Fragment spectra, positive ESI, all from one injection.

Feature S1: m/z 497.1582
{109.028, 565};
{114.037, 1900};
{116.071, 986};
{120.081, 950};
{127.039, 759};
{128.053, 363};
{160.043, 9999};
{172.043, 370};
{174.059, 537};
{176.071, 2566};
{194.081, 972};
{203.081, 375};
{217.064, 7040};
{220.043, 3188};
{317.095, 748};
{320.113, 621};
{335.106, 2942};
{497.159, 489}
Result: Likely formula C22H28N2O9S ([M+H]+, ion C22H29N2O9S+). Confidence 0.95. Elutes at 3.2 min.

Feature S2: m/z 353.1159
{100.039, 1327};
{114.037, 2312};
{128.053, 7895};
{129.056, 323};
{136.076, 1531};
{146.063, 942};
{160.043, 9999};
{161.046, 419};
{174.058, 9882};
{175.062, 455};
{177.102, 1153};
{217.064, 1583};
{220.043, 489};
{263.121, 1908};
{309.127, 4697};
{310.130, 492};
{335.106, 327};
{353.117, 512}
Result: Likely formula C16H20N2O5S ([M+H]+, ion C16H21N2O5S+). Confidence 0.98. Elutes at 3.0 min.
Ranked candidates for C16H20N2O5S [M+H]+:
Benzylpenicilloic acid, CC1(C)SC(C(NC(=O)Cc2ccccc2)C(=O)O)NC1C(=O)O, p=62%
CC1(C)C(C(=O)O)N2C(=O)C(NC(=O)Cc3ccccc3)C2[SH]1O, p=7%
something else, p=31%

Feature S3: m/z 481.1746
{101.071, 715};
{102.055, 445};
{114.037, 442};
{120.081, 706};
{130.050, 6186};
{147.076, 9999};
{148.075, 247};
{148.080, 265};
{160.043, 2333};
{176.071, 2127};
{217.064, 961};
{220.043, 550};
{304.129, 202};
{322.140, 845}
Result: Likely formula C21H28N4O7S ([M+H]+, ion C21H29N4O7S+). Confidence 0.95. Elutes at 3.1 min.
Ranked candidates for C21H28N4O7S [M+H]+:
CC1(C)SC(C(NC(=O)Cc2ccccc2)C(=O)NC(CCC(N)=O)C(=O)O)NC1C(=O)O (in silico), p=19%
something else, p=81%

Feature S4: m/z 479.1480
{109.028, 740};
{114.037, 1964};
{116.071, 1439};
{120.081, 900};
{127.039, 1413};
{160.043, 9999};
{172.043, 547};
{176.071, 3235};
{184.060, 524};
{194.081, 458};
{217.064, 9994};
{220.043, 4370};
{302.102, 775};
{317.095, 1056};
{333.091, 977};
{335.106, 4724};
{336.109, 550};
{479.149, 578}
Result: The ion is C22H27N2O8S+. Another ion of the same compound would help confirm this. Confidence 0.96. Elutes at 3.1 min.

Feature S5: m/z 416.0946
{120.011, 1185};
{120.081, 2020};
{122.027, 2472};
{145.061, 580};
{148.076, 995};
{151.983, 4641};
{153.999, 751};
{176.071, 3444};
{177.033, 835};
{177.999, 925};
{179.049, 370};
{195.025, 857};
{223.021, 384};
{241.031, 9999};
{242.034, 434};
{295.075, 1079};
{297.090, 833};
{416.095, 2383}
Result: Likely formula C16H21N3O6S2 ([M+H]+, ion C16H22N3O6S2+). Likely class: Carboxylic acids and derivatives. Confidence 0.99. Elutes at 2.9 min.
Ranked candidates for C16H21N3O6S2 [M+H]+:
NC(CSSCC(NC(=O)CNC(=O)Cc1ccccc1)C(=O)O)C(=O)O (in silico), p=22%
something else, p=78%

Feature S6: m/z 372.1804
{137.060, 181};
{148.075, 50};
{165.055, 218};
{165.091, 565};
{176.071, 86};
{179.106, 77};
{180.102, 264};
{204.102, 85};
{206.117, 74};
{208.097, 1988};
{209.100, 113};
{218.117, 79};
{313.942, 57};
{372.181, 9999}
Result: Ion formula probably C21H26NO5+. Confidence 0.87. Elutes at 2.5 min.

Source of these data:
Organism or sample type: Mus musculus
Instrument: Q Exactive
Material: primary neuronal culture
Extract: methanol-water (1:1), C18 fractions
Method: Q Exactive, C18 reverse phase, ESI positive, data-dependent MS/MS
Study: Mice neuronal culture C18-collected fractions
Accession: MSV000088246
